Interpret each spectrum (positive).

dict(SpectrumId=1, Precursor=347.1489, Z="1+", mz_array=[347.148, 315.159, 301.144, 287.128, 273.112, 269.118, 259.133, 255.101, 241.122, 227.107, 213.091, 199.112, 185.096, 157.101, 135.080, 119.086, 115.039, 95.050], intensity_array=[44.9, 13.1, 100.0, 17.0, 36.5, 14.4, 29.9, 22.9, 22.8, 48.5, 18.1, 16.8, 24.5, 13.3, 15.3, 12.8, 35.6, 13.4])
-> Likely formula C19H22O6 ([M+H]+, ion C19H23O6+). Estimated probability 0.86. It comes off at 590 s.
Fragment ions: 95.050 C6H7O+; 115.039 C5H7O3+; 119.086 C9H11+; 135.080 C9H11O+; 157.101 C12H13+; 185.096 C13H13O+; 199.112 C14H15O+; 213.091 C14H13O2+; 227.107 C15H15O2+; 241.122 C16H17O2+; 255.101 C16H15O3+ (loss of C3H8O3); 259.133 C16H19O3+ (loss of C3H4O3); 269.118 C17H17O3+ (loss of C2H6O3); 273.112 C16H17O4+ (loss of C3H6O2); 287.128 C17H19O4+ (loss of C2H4O2); 301.144 C18H21O4+ (loss of CH2O2); 347.148 C19H23O6+ (precursor)

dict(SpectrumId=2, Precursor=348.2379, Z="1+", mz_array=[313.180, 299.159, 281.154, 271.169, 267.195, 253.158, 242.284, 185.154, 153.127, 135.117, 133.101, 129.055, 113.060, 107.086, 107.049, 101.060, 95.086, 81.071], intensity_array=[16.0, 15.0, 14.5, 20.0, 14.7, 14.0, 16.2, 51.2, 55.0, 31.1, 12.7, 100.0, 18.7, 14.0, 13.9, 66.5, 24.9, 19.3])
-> Likely formula C17H30O6 ([M+NH4]+, ion C17H34NO6+). Estimated probability 0.94. It comes off at 616 s.
Fragment ions: 81.071 C6H9+; 95.086 C7H11+; 101.060 C5H9O2+; 107.049 C7H7O+; 107.086 C8H11+; 113.060 C6H9O2+; 129.055 C6H9O3+; 133.101 C10H13+; 135.117 C10H15+; 153.127 C10H17O+; 185.154 C11H21O2+; 267.195 C16H27O3+ (loss of CH7NO3)

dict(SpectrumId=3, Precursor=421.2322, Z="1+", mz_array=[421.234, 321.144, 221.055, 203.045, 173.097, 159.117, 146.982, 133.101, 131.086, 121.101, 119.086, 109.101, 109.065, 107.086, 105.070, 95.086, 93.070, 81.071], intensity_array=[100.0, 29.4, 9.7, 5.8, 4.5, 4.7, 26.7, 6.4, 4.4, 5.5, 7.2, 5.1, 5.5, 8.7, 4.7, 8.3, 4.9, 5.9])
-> Tri(butoxyethyl)phosphate, CCCCOCCOP(=O)(OCCOCCCC)OCCOCCCC; C18H39O7P, [M+Na]+. No standard was run. Estimated probability 1.00. It comes off at 625 s.
Fragment ions: 81.071 C6H9+; 93.070 C7H9+; 95.086 C7H11+; 105.070 C8H9+; 107.086 C8H11+; 109.065 C7H9O+; 109.101 C8H13+; 119.086 C9H11+; 121.101 C9H13+; 131.086 C10H11+; 133.101 C10H13+; 146.982 C2H5NaO4P+; 159.117 C12H15+; 173.097 C12H13O+; 203.045 C6H13NaO4P+; 221.055 C6H15NaO5P+; 321.144 C12H27NaO6P+; 421.234 C18H39NaO7P+ (precursor)
Possible structures for C18H39O7P [M+Na]+ (probability): Tri(butoxyethyl)phosphate, CCCCOCCOP(=O)(OCCOCCCC)OCCOCCCC 1.00; other 0.00

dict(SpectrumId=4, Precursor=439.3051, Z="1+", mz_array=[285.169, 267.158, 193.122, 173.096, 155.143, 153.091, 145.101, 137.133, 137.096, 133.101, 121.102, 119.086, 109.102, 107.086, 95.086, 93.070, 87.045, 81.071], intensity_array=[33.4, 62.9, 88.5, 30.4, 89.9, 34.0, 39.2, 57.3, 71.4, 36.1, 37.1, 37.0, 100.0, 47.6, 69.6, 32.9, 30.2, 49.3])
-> The ion is C25H43O6+. Estimated probability 0.98. It comes off at 641 s.
Fragment ions: 81.071 C6H9+; 87.045 C4H7O2+; 93.070 C7H9+; 95.086 C7H11+; 107.086 C8H11+; 109.102 C8H13+; 119.086 C9H11+; 121.102 C9H13+; 133.101 C10H13+; 137.096 C9H13O+; 137.133 C10H17+; 153.091 C9H13O2+; 155.143 C10H19O+; 173.096 C12H13O+; 193.122 C12H17O2+

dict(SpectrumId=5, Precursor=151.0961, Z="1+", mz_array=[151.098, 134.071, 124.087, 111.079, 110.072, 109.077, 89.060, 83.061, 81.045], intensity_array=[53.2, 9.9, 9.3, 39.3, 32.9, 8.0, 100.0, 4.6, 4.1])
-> The ion is C6H15O4+. May be an in-source fragment. Estimated probability 1.00. It comes off at 654 s.
Fragment ions: 89.060 C4H9O2+ (loss of C2H6O2); 151.098 C6H15O4+ (precursor)

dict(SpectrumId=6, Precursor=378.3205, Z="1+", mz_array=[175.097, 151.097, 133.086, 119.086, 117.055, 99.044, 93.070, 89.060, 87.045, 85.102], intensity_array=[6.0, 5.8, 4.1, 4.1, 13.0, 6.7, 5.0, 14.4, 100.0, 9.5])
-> Likely formula C20H40O5 ([M+NH4]+, ion C20H44NO5+). Estimated probability 0.92. It comes off at 673 s.
Fragment ions: 85.102 C6H13+; 87.045 C4H7O2+; 93.070 C7H9+; 99.044 C5H7O2+; 117.055 C5H9O3+; 119.086 C9H11+; 151.097 C6H15O4+; 175.097 C8H15O4+
Possible structures for C20H40O5 [M+NH4]+ (probability): 2-[2-(2-dodecoxyethoxy)ethoxy]ethyl acetate, CCCCCCCCCCCCOCCOCCOCCOC(C)=O 0.07; methyl 3-[2-(2-dodecoxyethoxy)ethoxy]propanoate, CCCCCCCCCCCCOCCOCCOCCC(=O)OC 0.04; other 0.89

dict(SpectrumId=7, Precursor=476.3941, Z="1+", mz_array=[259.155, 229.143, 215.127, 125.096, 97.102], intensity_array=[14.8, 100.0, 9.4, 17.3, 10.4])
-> Likely formula C26H50O6 ([M+NH4]+, ion C26H54NO6+). Likely class: Fatty Acyls. Estimated probability 0.97. It comes off at 700 s.
Fragment ions: 97.102 C7H13+; 125.096 C8H13O+; 229.143 C12H21O4+; 259.155 C13H23O5+

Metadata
Source given for the study: environmental samples
Mass spectrometer: Q Exactive
Study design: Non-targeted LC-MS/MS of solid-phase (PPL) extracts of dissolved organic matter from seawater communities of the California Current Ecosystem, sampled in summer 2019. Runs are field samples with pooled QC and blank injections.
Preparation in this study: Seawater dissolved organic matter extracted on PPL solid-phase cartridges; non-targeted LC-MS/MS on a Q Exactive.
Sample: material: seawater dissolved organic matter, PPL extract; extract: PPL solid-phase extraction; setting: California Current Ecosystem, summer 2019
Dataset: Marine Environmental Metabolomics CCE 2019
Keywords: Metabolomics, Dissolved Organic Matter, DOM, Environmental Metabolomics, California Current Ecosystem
